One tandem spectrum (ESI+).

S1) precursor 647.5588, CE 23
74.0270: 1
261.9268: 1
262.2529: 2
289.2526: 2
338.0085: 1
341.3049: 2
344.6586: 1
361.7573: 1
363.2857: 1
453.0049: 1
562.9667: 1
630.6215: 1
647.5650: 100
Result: Unassigned. Observed at 9.0 min.

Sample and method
Sample origin: Homo sapiens
Instrument: Thermo Orbitrap Exploris 240
Sample metadata: time: 72 hours post infection; strain: HFF-hTERT fibroblasts; material: cultured fibroblast cells; treatment: HCMV infection (TB40/E-GFP); chromatography: Reversed phase; Phenomenex Kinetex C18 (100 x 2.1mm,2.6um); sample source: Primary human fibroblast cells (HFF)
Study: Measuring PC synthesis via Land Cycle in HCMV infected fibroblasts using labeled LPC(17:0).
